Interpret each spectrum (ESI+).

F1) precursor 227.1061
strong (>30%): 199.1114 [C14H15O+ loss of CO] 171.1168 [C13H15+ loss of C2O2] 227.1098 156.0908 212.0822 [C14H12O2+•] 153.0696 [C12H9+ loss of C3H6O2] 43.0179 [C2H3O+]
medium (5-30%): 184.0874 [C13H12O+•] 143.0858 [C11H11+ loss of C4H4O2] 166.0773 [C13H10+•] 157.0988 165.0722 129.0729 183.1145 171.0799 [C12H11O+ loss of C3H4O] 209.0925 155.0858 [C12H11+ loss of C3H4O2] 67.0182 [C4H3O+] 185.0991 197.0585 [C13H9O2+ loss of C2H6] 98.0597 68.0478 187.0771 107.0455 214.0889 119.0466 199.0794 161.0955 [C11H13O+ loss of C4H2O]
weak (<5%): 169.0658 117.0714 144.0596
Identity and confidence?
Ion formula C15H15O2+; adduct and structure open. Confidence 1.00. It comes off at 5.8 min.

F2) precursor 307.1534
strong (>30%): 175.0391 [C10H7O3+] 55.0538 [C4H7+] 187.0387 163.0388 [C9H7O3+] 69.0695 [C5H9+] 173.0232
medium (5-30%): 201.0541 91.0538 [C7H7+] 191.0339 [C10H7O4+] 189.0547 [C11H9O3+] 43.0543 [C3H7+] 119.0493 [C8H7O+] 157.0286 131.0485 [C9H7O+] 41.0380 [C3H5+] 79.0541 [C6H7+] 174.0314 [C10H6O3+•] 147.0441 [C9H7O2+] 105.0700 [C8H9+] 57.0691 [C4H9+] 103.0538 [C8H7+] 162.0312 [C9H6O3+•] 148.0520 [C9H8O2+•] 159.0432 [C10H7O2+] 117.0705 [C9H9+] 145.0645 [C10H9O+] 115.0539 [C9H7+] 171.0444 68.9972 [C3HO2+] 135.0438 [C8H7O2+] 289.1424 [C17H21O4+ loss of H2O] 150.0315 173.0588 [C11H9O2+] 67.0535 [C5H7+] 107.0491 [C7H7O+] 133.0650 [C9H9O+]
What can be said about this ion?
Ion C17H23O5+, likely [M+H]+ of C17H22O5; structure open. Confidence 0.93. It comes off at 6.0 min.
Possible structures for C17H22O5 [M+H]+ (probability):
- CCCCCCCC1CC2=CC(=O)C(C(=O)O)=C(O)C2=CO1, p=0.15
- other, p=0.85

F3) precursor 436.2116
strong (>30%): 203.1069 [C13H15O2+] 234.1124 [C13H16NO3+]
medium (5-30%): 436.2111 [C26H30NO5+ (precursor)] 161.0960 [C11H13O+] 185.0959 [C13H13O+] 378.1693 [C23H24NO4+ loss of C3H6O] 418.2013 [C26H28NO4+ loss of H2O] 43.0179 [C2H3O+] 216.1013 [C13H14NO2+] 175.1111 [C12H15O+] 159.0806 [C11H11O+]
weak (<5%): 95.0478 188.0831 340.1508 109.0647 107.0491
Annotation?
Ion formula C26H30NO5+; adduct and structure open. Confidence 0.99. It comes off at 5.9 min.

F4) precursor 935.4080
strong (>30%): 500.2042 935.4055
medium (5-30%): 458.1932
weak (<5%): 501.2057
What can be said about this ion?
No confident match or formula. It comes off at 5.9 min.

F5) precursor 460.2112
strong (>30%): 460.2115 [C28H30NO5+ (precursor)] 227.1063 [C15H15O2+]
medium (5-30%): 442.2008 [C28H28NO4+ loss of H2O] 234.1125 [C13H16NO3+] 210.1028 [C15H14O+•] 185.0945 213.0990 [C10H15NO4+•]
weak (<5%): 161.0912 199.1131 211.0705 182.1111 428.2117 385.1858 214.0993 414.2083 239.1148 400.1905 [C26H26NO3+ loss of C2H4O2] 232.0955 [C13H14NO3+] 126.0553 [C6H8NO2+] 388.2029 440.0703
Annotation?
Ion formula C28H30NO5+; adduct and structure open. Confidence 0.92. It comes off at 5.8 min.

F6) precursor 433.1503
strong (>30%): 197.1068 [C13H13N2+] 156.0810 [C11H10N+] 185.1073 [C12H13N2+] 129.0696 [C10H9+]
medium (5-30%): 182.0829 [C12H10N2+•] 147.0545 [C8H7N2O+] 183.0918 [C12H11N2+] 213.1021 [C13H13N2O+] 56.0493 [C3H6N+] 196.0972 [C10H14NO3+] 170.0848 154.0664 74.0596 [C3H8NO+] 170.0958 [C12H12N+] 128.0622 157.0777 144.0804 [C10H10N+] 69.0343 [C4H5O+] 241.0963 [C14H13N2O2+] 224.0939
weak (<5%): 286.0978 [C18H12N3O+] 170.0604 [C11H8NO+] 148.0400 [C8H6NO2+] 130.0286 158.0959 [C11H12N+] 223.0839 130.0636 168.0812 [C12H10N+] 188.0734 185.0475 130.1587 180.0789 172.0856 181.0790 142.0642
Best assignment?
Ion formula C23H21N4O5+; adduct and structure open. Likely class: Carboxylic acids and derivatives. Confidence 1.00. It comes off at 5.9 min.

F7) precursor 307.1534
strong (>30%): 55.0539 [C4H7+] 175.0392 [C10H7O3+] 187.0388 173.0234 163.0393 [C9H7O3+] 69.0694 [C5H9+]
medium (5-30%): 201.0543 41.0379 [C3H5+] 131.0481 [C9H7O+] 191.0338 [C10H7O4+] 91.0540 [C7H7+] 43.0540 [C3H7+] 157.0281 189.0546 [C11H9O3+] 57.0694 [C4H9+] 117.0703 [C9H9+] 159.0442 [C10H7O2+] 67.0544 [C5H7+] 147.0433 [C9H7O2+] 68.9970 [C3HO2+] 79.0541 [C6H7+] 174.0309 [C10H6O3+•] 119.0492 [C8H7O+] 171.0440 150.0309 [C8H6O3+•] 162.0312 105.0701 [C8H9+] 145.0647 [C10H9O+] 95.0848 [C7H11+] 289.1437 [C17H21O4+ loss of H2O] 135.0436 [C8H7O2+] 134.0356 173.0592 [C11H9O2+] 149.0226 [C8H5O3+] 81.0699 [C6H9+] 105.0315
Annotation?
Ion C17H23O5+, likely [M+H]+ of C17H22O5; structure open. Confidence 0.93. It comes off at 6.0 min.
Possible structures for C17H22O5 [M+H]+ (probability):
- CCCCCCCC1CC2=CC(=O)C(C(=O)O)=C(O)C2=CO1, p=0.15
- other, p=0.85

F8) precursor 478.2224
strong (>30%): 245.1172 [C15H17O3+] 227.1065 [C15H15O2+] 234.1124 [C13H16NO3+] 478.2219 [C28H32NO6+ (precursor)]
medium (5-30%): 199.1116 [C14H15O+] 460.2114 [C28H30NO5+ loss of H2O] 201.1269 [C14H17O+] 185.0957 [C13H13O+] 442.2009 [C28H28NO4+ loss of 2 H2O] 137.0589 [C8H9O2+] 338.1369 [C20H20NO4+]
weak (<5%): 216.1015 [C13H14NO2+] 159.1166 [C12H15+] 217.1223 [C14H17O2+] 93.0697 434.2300
What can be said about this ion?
Ion formula C28H32NO6+; adduct and structure open. Confidence 0.91. It comes off at 5.9 min.

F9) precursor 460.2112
strong (>30%): 460.2119 [C28H30NO5+ (precursor)]
medium (5-30%): 227.1060 [C15H15O2+] 234.1121 [C13H16NO3+] 442.1988 [C28H28NO4+ loss of H2O]
weak (<5%): 210.1026 [C15H14O+•] 199.1106 [C14H15O+] 185.0948 314.1354 213.1003 145.0646 [C10H9O+] 184.1178 228.1120 428.2044 288.1298 186.2201 443.1985 186.0833 214.0814
Annotation?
Ion formula C28H30NO5+; adduct and structure open. Confidence 0.92. It comes off at 5.8 min.

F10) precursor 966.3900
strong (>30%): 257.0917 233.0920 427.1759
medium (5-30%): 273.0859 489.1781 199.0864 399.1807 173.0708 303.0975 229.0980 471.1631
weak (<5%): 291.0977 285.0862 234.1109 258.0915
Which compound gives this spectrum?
Unknown. It comes off at 5.8 min.

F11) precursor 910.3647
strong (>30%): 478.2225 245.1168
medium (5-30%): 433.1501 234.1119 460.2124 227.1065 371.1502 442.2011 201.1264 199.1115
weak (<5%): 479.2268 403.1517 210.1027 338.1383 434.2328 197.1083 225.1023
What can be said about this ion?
No confident match or formula. It comes off at 5.9 min.

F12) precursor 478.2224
strong (>30%): 245.1174 [C15H17O3+] 227.1066 [C15H15O2+] 234.1126 [C13H16NO3+] 199.1117 [C14H15O+]
medium (5-30%): 478.2227 [C28H32NO6+ (precursor)] 460.2117 [C28H30NO5+ loss of H2O] 201.1278 [C14H17O+] 442.2011 [C28H28NO4+ loss of 2 H2O] 216.1011 [C13H14NO2+]
weak (<5%): 210.1043 93.0697 159.1157 137.0593
Annotation?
Ion formula C28H32NO6+; adduct and structure open. Confidence 0.91. It comes off at 5.7 min.

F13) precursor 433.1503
strong (>30%): 197.1072 [C13H13N2+] 156.0803 [C11H10N+] 129.0691 [C10H9+] 185.1068 [C12H13N2+]
medium (5-30%): 182.0833 [C12H10N2+•] 56.0494 [C3H6N+] 213.1027 [C13H13N2O+] 69.0330 [C4H5O+] 147.0547 [C8H7N2O+] 196.0983 183.0913 [C12H11N2+] 195.0914 [C13H11N2+] 224.0939 130.0650 [C9H8N+] 170.0598 [C11H8NO+] 168.0796 [C12H10N+] 70.0414
weak (<5%): 155.0726 41.0378 [C3H5+] 142.0643 [C10H8N+] 144.0802 [C10H10N+] 154.0648 [C11H8N+] 128.0615 241.0960 170.0938 173.0707 131.0589 188.0686
Annotation?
Ion formula C23H21N4O5+; adduct and structure open. Confidence 1.00. It comes off at 5.9 min.

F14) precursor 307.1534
strong (>30%): 289.1441 [C17H21O4+ loss of H2O]
medium (5-30%): 271.1331 [C17H19O3+ loss of 2 H2O] 175.0391 [C10H7O3+]
weak (<5%): 187.0382
Which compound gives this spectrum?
Ion C17H23O5+, likely [M+H]+ of C17H22O5; structure open. Confidence 0.96. It comes off at 6.0 min.

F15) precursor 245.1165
strong (>30%): 156.0934 [C12H12+•] 199.1113 [C14H15O+ loss of CH2O2] 43.0177 [C2H3O+] 185.0948 93.0697 [C7H9+] 184.0871 [C13H12O+•] 171.1167 [C13H15+ loss of C2H2O3] 143.0854 [C11H11+] 157.1020 171.0807 [C12H11O+ loss of C3H6O2] 91.0538 [C7H7+] 77.0386 [C6H5+] 129.0689 [C10H9+] 128.0616 [C10H8+•] 142.0761 245.1172 [C15H17O3+ (precursor)]
medium (5-30%): 121.0631 186.1033 [C13H14O+•] 212.0826 [C14H12O2+•] 227.1060 [C15H15O2+ loss of H2O] 105.0696 [C8H9+] 166.0774 [C13H10+•] 153.0697 [C12H9+ loss of C3H8O3] 120.0563 [C8H8O+•] 145.0653 [C10H9O+] 159.0796 [C11H11O+ loss of C4H6O2] 131.0854 [C10H11+] 155.0842 79.0539 [C6H7+] 95.0493 [C6H7O+] 169.0630 119.0862 [C9H11+] 179.0838 67.0545 [C5H7+] 165.0689 [C13H9+ loss of C2H8O3] 168.0929 [C13H12+•]
What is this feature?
Ion formula C15H17O3+; adduct and structure open. Confidence 1.00. May be an in-source fragment of F12. It comes off at 5.8 min.

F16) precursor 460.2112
strong (>30%): 227.1060 [C15H15O2+] 234.1116 [C13H16NO3+]
medium (5-30%): 210.1027 [C15H14O+•] 199.1117 [C14H15O+] 442.2005 [C28H28NO4+ loss of H2O] 460.2087 [C28H30NO5+ (precursor)] 128.0712 [C6H10NO2+] 185.0947 209.0968 [C15H13O+]
weak (<5%): 335.1435 [C25H19O+] 214.1041 201.0901 [C13H13O2+] 171.1168 [C13H15+] 166.0855
Annotation?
Ion formula C28H30NO5+; adduct and structure open. Confidence 0.96. It comes off at 5.8 min.

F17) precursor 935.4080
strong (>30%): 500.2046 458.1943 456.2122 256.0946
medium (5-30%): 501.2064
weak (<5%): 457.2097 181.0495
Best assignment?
No confident match or formula. It comes off at 5.9 min.

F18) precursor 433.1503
strong (>30%): 156.0808 [C11H10N+] 197.1073 [C13H13N2+] 129.0693 [C10H9+] 185.1076 [C12H13N2+]
medium (5-30%): 182.0836 [C12H10N2+•] 56.0493 [C3H6N+] 213.1011 [C13H13N2O+] 69.0336 [C4H5O+] 147.0548 [C8H7N2O+] 183.0912 [C12H11N2+] 196.0986 170.0598 [C11H8NO+] 70.0404
weak (<5%): 168.0798 [C12H10N+] 188.0699 [C11H10NO2+] 170.0955 [C12H12N+] 195.0914 [C13H11N2+] 128.0614 58.0648 224.0941 41.0377 180.0800 144.0802 286.0964 130.0642 142.0640 155.0721
Identity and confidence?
Ion formula C23H21N4O5+; adduct and structure open. Likely class: Carboxylic acids and derivatives. Confidence 1.00. It comes off at 5.9 min.

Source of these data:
Organism: Penicillium atrosanguineum
Mass spectrometer: 6545 Q-TOF LC/MS
Preparation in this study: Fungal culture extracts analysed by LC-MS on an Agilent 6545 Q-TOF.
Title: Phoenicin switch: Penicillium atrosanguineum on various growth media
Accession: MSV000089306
